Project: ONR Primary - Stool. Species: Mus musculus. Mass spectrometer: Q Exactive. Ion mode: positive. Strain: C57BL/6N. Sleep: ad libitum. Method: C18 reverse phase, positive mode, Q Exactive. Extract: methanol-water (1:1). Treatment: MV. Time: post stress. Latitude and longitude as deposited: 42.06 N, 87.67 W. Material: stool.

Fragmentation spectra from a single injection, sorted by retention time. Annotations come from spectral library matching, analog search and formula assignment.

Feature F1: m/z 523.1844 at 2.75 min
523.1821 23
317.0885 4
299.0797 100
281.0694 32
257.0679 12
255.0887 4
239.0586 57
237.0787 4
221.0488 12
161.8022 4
No annotation.

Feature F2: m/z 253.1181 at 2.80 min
253.1187 23 C12H17N2O4+ (precursor)
235.1074 100 C12H15N2O3+ loss of H2O
217.0966 8 C12H13N2O2+ loss of 2 H2O
207.1128 11 C11H15N2O2+ loss of CH2O2
193.0973 2
175.0865 2
161.1073 7 C10H13N2+ loss of C2H4O4
147.0913 3
124.0759 3
119.0862 2
Likely formula C12H16N2O4 ([M+H]+, ion C12H17N2O4+). Estimated probability 0.97.
Ranked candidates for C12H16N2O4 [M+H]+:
- 32% 3-ethyl-2,5-pyrazinedipropanoic acid, CCc1nc(CCC(=O)O)cnc1CCC(=O)O
- 13% Cc1nc(CCC(=O)O)c(C)nc1CCC(=O)O
- 5% OCC1Cc2nc3c(nc2CO1)C(CO)OCC3
- 50% none of these

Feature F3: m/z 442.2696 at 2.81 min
442.2694 57 C25H36N3O4+ (precursor)
425.2482 6
277.1920 4
276.2072 10 C16H26N3O+ loss of C9H10O3
220.1346 5
206.1174 100 C12H16NO2+
205.1334 17 C12H17N2O+
149.0603 5 C9H9O2+
107.0497 15 C7H7O+
72.0810 39 C4H10N+
Likely formula C25H35N3O4 ([M+H]+, ion C25H36N3O4+). Class: Phenols. Estimated probability 0.96.
Ranked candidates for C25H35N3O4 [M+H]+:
- 17% NCCCCN(CCCNC(=O)CCc1ccc(O)cc1)C(=O)CCc1ccc(O)cc1 (in silico)
- 3% O=C(CCc1ccc(O)cc1)NCCCCNCCCNC(=O)CCc1ccc(O)cc1 (in silico)
- 80% none of these

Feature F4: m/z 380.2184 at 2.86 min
317.1105 3
215.1380 6 C10H19N2O3+ loss of C9H11NO2
187.1438 100 C9H19N2O2+ loss of C10H11NO3
166.0860 3
143.1178 5 C7H15N2O+
142.1223 3
120.0809 4
101.0707 13 C4H9N2O+
86.0963 18 C5H12N+
70.0653 3
Likely formula C19H29N3O5 ([M+H]+, ion C19H30N3O5+). Estimated probability 0.98.
Ranked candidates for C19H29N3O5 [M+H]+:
- 44% Thr-Ile-Phe, CCC(C)C(NC(=O)C(N)C(C)O)C(=O)NC(Cc1ccccc1)C(=O)O
- 7% Thr-Leu-Phe, CC(C)CC(NC(=O)C(N)C(C)O)C(=O)NC(Cc1ccccc1)C(=O)O
- 49% none of these

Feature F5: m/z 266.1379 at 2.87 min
266.1395 10 C14H20NO4+ (precursor)
248.1376 42
247.1307 7
146.0632 12
118.0861 49 C5H12NO2+ loss of C9H8O2
118.0319 9
107.0491 44 C7H7O+ loss of C7H13NO3
100.0756 100 C5H10NO+ loss of C9H10O3
87.8624 6
Composition C14H20NO4+; not identified further. Estimated probability 1.00.

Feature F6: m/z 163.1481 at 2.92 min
163.1479 75 C12H19+ (precursor)
145.1014 19
139.9823 18
135.1164 24 C10H15+ loss of C2H4
121.1010 52 C9H13+ loss of C3H6
107.0854 100 C8H11+ loss of C4H8
95.0856 19 C7H11+ loss of C5H8
93.0698 51 C7H9+ loss of C5H10
81.0701 16 C6H9+ loss of C6H10
79.0543 27 C6H7+ loss of C6H12
Composition C12H19+; not identified further. Estimated probability 1.00.

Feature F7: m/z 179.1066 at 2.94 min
179.1064 100 C11H15O2+ (precursor)
161.0959 19 C11H13O+ loss of H2O
133.1008 23 C10H13+ loss of CH2O2
119.0855 12 C9H11+ loss of C2H4O2
119.0489 14 C8H7O+ loss of C3H8O
107.0853 4 C8H11+ loss of C3H4O2
105.0697 12 C8H9+ loss of C3H6O2
93.0697 4 C7H9+ loss of C4H6O2
91.0542 13 C7H7+ loss of C4H8O2
58.0656 3
Composition C11H15O2+; not identified further. Estimated probability 1.00.

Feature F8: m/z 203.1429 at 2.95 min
203.1429 32 C14H19O+ (precursor)
185.1324 5 C14H17+ loss of H2O
160.1201 7
159.1167 100 C12H15+ loss of C2H4O
157.1011 4
145.1008 3
133.1009 2
133.0645 4
120.0887 2
119.0854 51 C9H11+ loss of C5H8O
Composition C14H19O+; not identified further. Possibly formed in the source. Estimated probability 0.99.

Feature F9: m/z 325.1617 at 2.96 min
325.1615 31 C15H26NaO6+ (precursor)
307.1507 25 C15H24NaO5+ loss of H2O
264.1649 7
263.1613 100 C14H24NaO3+ loss of CH2O3
Likely formula C15H26O6 ([M+Na]+, ion C15H26NaO6+). Estimated probability 0.99.

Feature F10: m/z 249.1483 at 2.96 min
249.1481 74 C15H21O3+ (precursor)
231.1377 98 C15H19O2+ loss of H2O
221.1540 21 C14H21O2+ loss of CO
203.1431 53 C14H19O+ loss of CH2O2
189.1274 100 C13H17O+ loss of C2H4O2
185.1326 28 C14H17+ loss of CH2O2 + H2O
161.1316 20 C12H17+ loss of C3H4O3
145.1010 18 C11H13+ loss of C4H8O3
119.0855 19 C9H11+ loss of C6H10O3
105.0698 15 C8H9+ loss of C7H12O3
Composition C15H21O3+; not identified further. Class: Prenol lipids. Estimated probability 1.00.

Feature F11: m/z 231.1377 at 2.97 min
231.1378 46 C15H19O2+ (precursor)
203.1426 15 C14H19O+ loss of CO
189.1272 100 C13H17O+ loss of C2H2O
186.0913 11
185.1325 8 C14H17+ loss of CH2O2
171.1165 9 C13H15+ loss of C2H4O2
161.1325 18 C12H17+ loss of C3H2O2
143.0853 6 C11H11+ loss of C4H8O2
119.0852 6 C9H11+ loss of C6H8O2
105.0699 5 C8H9+ loss of C7H10O2
Composition C15H19O2+; not identified further. Estimated probability 1.00.

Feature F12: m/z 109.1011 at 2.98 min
109.1011 77 C8H13+ (precursor)
87.0040 13
81.0699 32 C6H9+ loss of C2H4
81.0336 3
79.0543 7 C6H7+ loss of C2H6
72.9373 3
69.0701 4
67.0545 100 C5H7+ loss of C3H6
65.0390 3
55.0546 7 C4H7+ loss of C4H6
Composition C8H13+; not identified further. Estimated probability 1.00.

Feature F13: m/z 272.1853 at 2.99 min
272.1848 41 C14H26NO4+ (precursor)
255.1783 9
254.1746 100 C14H24NO3+ loss of H2O
236.1639 44 C14H22NO2+ loss of 2 H2O
175.1129 9
157.1015 5 C12H13+ loss of C2H13NO4
147.1172 15 C11H15+ loss of C3H11NO4
133.1017 3
119.0858 4
62.0604 43 C2H8NO+
Composition C14H26NO4+; not identified further. Estimated probability 1.00.

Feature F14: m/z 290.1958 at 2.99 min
272.1847 40 C14H26NO4+ loss of H2O
254.1746 100 C14H24NO3+ loss of 2 H2O
236.1649 26 C14H22NO2+ loss of 3 H2O
160.0611 5 C6H10NO4+ loss of C8H18O
157.1008 3
147.1168 13 C11H15+ loss of C3H13NO5
105.0699 4 C8H9+ loss of C6H19NO5
81.0701 4 C6H9+
69.0698 4
62.0604 35 C2H8NO+
Likely formula C14H27NO5 ([M+H]+, ion C14H28NO5+). Estimated probability 0.99.

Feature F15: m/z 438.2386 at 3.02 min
438.2383 36 C25H32N3O4+ (precursor)
421.2136 5
292.2014 61 C16H26N3O2+ loss of C9H6O2
275.1747 17 C16H23N2O2+ loss of C9H9NO2
274.1910 9 C16H24N3O+ loss of C9H8O3
221.1282 12 C12H17N2O2+
204.1018 100 C12H14NO2+
203.1178 10 C12H15N2O+
147.0439 88 C9H7O2+
72.0811 26 C4H10N+
Tentative: Dicoumaroyl Spermidine (C25H31N3O4, [M+H]+), O=C(C=Cc1ccc(O)cc1)NCCCCNCCCNC(=O)C=Cc1ccc(O)cc1, or a close isomer.

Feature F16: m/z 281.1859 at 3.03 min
281.1850 37 C15H25N2O3+ (precursor)
235.1805 73 C14H23N2O+ loss of CH2O2
218.1741 7
217.1701 100 C14H21N2+ loss of CH2O2 + H2O
215.1240 4
190.1586 3
168.0645 4 C8H10NO3+ loss of C7H15N
152.1074 5 C9H14NO+ loss of C6H11NO2
84.0808 79 C5H10N+ loss of C10H15NO3
82.0653 25 C5H8N+ loss of C10H17NO3
Best ion formula, uncertain: C15H25N2O3+. Estimated probability 0.62.

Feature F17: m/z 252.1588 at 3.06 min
252.1588 100 C14H22NO3+ (precursor)
234.1483 64 C14H20NO2+ loss of H2O
206.1538 66 C13H20NO+ loss of CH2O2
198.8421 5
133.0643 7 C9H9O+ loss of C5H13NO2
81.0701 5 C6H9+ loss of C8H13NO3
Composition C14H22NO3+; not identified further. Estimated probability 1.00.

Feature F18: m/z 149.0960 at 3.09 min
149.0959 100 C10H13O+ (precursor)
131.0855 18 C10H11+ loss of H2O
121.1010 13 C9H13+ loss of CO
121.0647 11 C8H9O+ loss of C2H4
107.0856 15 C8H11+ loss of C2H2O
107.0489 18 C7H7O+ loss of C3H6
105.0698 15 C8H9+ loss of C2H4O
93.0699 29 C7H9+ loss of C3H4O
91.0541 12 C7H7+ loss of C3H6O
79.0544 15 C6H7+ loss of C4H6O
Composition C10H13O+; not identified further. Estimated probability 1.00.

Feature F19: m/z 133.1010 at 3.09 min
133.1010 91 C10H13+ (precursor)
131.0853 8
105.0698 100 C8H9+ loss of C2H4
91.0541 62 C7H7+ loss of C3H6
86.0965 8
79.0541 4
74.0236 4
72.9374 6
67.0546 4 C5H7+ loss of C5H6
55.0547 4 C4H7+ loss of C6H6
Composition C10H13+; not identified further. Estimated probability 1.00.

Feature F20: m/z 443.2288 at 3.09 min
443.2278 100 C23H31N4O5+ (precursor)
384.1808 8 C22H26NO5+ loss of CH5N3
267.1010 15 C17H15O3+ loss of C6H16N4O2
225.0914 17 C15H13O2+
131.1290 39 C5H15N4+
114.1025 88 C5H12N3+
107.0489 8 C7H7O+
97.0759 16 C5H9N2+
72.0810 69 C4H10N+
60.0559 14
Likely formula C23H30N4O5 ([M+H]+, ion C23H31N4O5+). Estimated probability 0.99.

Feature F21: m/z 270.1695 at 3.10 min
270.1693 82 C14H24NO4+ (precursor)
253.1643 5
252.1593 100 C14H22NO3+ loss of H2O
234.1484 5 C14H20NO2+ loss of 2 H2O
224.1639 3
173.1280 5
138.0903 3
112.1120 12 C7H14N+ loss of C7H10O4
110.0961 3
84.0808 19 C5H10N+ loss of C9H14O4
Composition C14H24NO4+; not identified further. Estimated probability 1.00.
Ranked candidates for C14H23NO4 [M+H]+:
- 14% O=C(O)CCCCCCCC(=O)C=CC=NCCO
- 3% CCCCCCCC(O)=C1C(=O)C(CCO)N=C1O (in silico)
- 83% none of these

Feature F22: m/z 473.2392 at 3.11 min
473.2389 100 C24H33N4O6+ (precursor)
456.2124 8 C24H30N3O6+ loss of NH3
333.1438 7 C17H21N2O5+ loss of C7H12N2O
315.1216 12 C18H19O5+ loss of C6H14N4O
297.1112 36 C18H17O4+ loss of C6H16N4O2
255.1010 18 C16H15O3+
131.1290 30 C5H15N4+
114.1025 65 C5H12N3+
97.0758 13 C5H9N2+
72.0810 45 C4H10N+
Likely formula C24H32N4O6 ([M+H]+, ion C24H33N4O6+). Estimated probability 0.94.

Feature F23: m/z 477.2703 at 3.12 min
465.5041 7
459.4800 7
268.1691 7 C18H22NO+
263.1387 63 C14H19N2O3+
215.1389 52 C10H19N2O3+
187.1440 100 C9H19N2O2+
120.0807 71 C8H10N+
116.0702 66 C5H10NO2+
86.0965 10 C5H12N+
70.0653 11 C4H8N+
Likely formula C24H36N4O6 ([M+H]+, ion C24H37N4O6+). Class: Polypeptides. Estimated probability 0.98.
Ranked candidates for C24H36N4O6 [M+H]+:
- 19% CCC(C)C(NC(=O)C(N)C(C)O)C(=O)NC(Cc1ccccc1)C(=O)N1CCCC1C(=O)O (in silico)
- 3% CC(C)CC(NC(=O)C(N)C(C)O)C(=O)NC(Cc1ccccc1)C(=O)N1CCCC1C(=O)O (in silico)
- 78% none of these

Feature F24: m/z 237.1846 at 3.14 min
177.1637 12 C13H21+ loss of C2H4O2
163.1125 10 C11H15O+ loss of C4H10O
123.1166 24 C9H15+ loss of C6H10O2
121.1013 38 C9H13+ loss of C6H12O2
109.1010 62 C8H13+ loss of C7H12O2
107.0854 30 C8H11+ loss of C7H14O2
107.0490 10 C7H7O+ loss of C8H18O
95.0854 100 C7H11+ loss of C8H14O2
81.0700 27 C6H9+ loss of C9H16O2
69.0702 10 C5H9+ loss of C10H16O2
Likely formula C15H24O2 ([M+H]+, ion C15H25O2+). Estimated probability 0.84.

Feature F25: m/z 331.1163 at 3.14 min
209.0810 25 C11H13O4+ loss of C7H6O2
163.0754 6 C10H11O2+ loss of C8H8O4
162.0543 6
149.0596 34 C9H9O2+ loss of C9H10O4
131.0493 6 C9H7O+
123.0440 100 C7H7O2+
84.0809 10
73.0053 4
Likely formula C18H18O6 ([M+H]+, ion C18H19O6+). Estimated probability 0.90.
Ranked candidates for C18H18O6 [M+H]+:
- 18% 3,4-bis[(3,4-dihydroxyphenyl)methyl]oxolan-2-one, O=C1OCC(Cc2ccc(O)c(O)c2)C1Cc1ccc(O)c(O)c1
- 9% COc1cc2c(c(O)c1C)C(=O)C(Cc1ccc(O)cc1O)CO2
- 73% none of these

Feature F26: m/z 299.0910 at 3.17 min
299.0903 100 C17H15O5+ (precursor)
281.0802 55 C17H13O4+ loss of H2O
266.0581 26 C16H10O4+•
253.0856 5 C16H13O3+ loss of CH2O2
189.0546 6 C11H9O3+ loss of C6H6O2
156.1127 6
143.1315 5
56.0039 3
Likely formula C17H14O5 ([M+H]+, ion C17H15O5+). Estimated probability 0.72.

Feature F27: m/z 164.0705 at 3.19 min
164.0702 28 C9H10NO2+ (precursor)
137.0794 3
136.0756 100 C8H10NO+ loss of CO
131.9747 4
121.1009 3
119.0855 3
113.9634 12
107.0853 3
93.0699 7 C7H9+ loss of C2HNO2
79.0543 4
Composition C9H10NO2+; not identified further. Estimated probability 0.98.
Ranked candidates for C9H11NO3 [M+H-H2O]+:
- 15% Tyrosine, NC(Cc1ccc(O)cc1)C(=O)O
- 5% 2-(2-imino-6-oxocyclohexylidene)propanoic acid, CC(C(=O)O)=C1C(=N)CCCC1=O
- 4% CC(=O)c1c(CO)cnc(C)c1O
- 3% 3-Hydroxyphenylalanine, NC(Cc1cccc(O)c1)C(=O)O
- 73% none of these

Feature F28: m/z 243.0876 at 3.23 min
243.0874 100 C12H11N4O2+ (precursor)
225.1637 1
218.0926 1
216.0765 18 C11H10N3O2+ loss of HCN
200.0817 4 C11H10N3O+ loss of HNCO
198.0661 3 C11H8N3O+ loss of CH3NO
197.1315 2
172.0867 19 C10H10N3+ loss of C2HNO2
[M+H]+ of C12H10N4O2: lumichrome, Cc1cc2nc3[nH]c(=O)[nH]c(=O)c3nc2cc1C. Class: Pteridines and derivatives. Estimated probability 0.95.
Ranked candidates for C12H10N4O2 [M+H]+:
- 95% lumichrome, Cc1cc2nc3[nH]c(=O)[nH]c(=O)c3nc2cc1C
- 5% none of these

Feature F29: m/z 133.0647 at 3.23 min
133.0646 100 C9H9O+ (precursor)
115.0540 2
105.0698 66 C8H9+ loss of CO
103.0545 2
91.0541 16 C7H7+ loss of C2H2O
86.0963 3
79.0543 4 C6H7+ loss of C3H2O
Composition C9H9O+; not identified further. Estimated probability 1.00.

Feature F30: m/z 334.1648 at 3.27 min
289.1783 7
281.1167 100 C18H17O3+ loss of 2 H2O + NH3
271.1696 14
263.1047 15
187.0757 13 C12H11O2+ loss of C6H13NO3
133.0645 45 C9H9O+
107.0491 14 C7H7O+
105.0694 7 C8H9+
103.0708 6
70.9205 7
Likely formula C18H20O5 ([M+NH4]+, ion C18H24NO5+). Estimated probability 0.97.
Ranked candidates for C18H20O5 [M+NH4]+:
- 17% O=C(O)C(Cc1cccc(O)c1)C(CO)Cc1cccc(O)c1 (in silico)
- 83% none of these
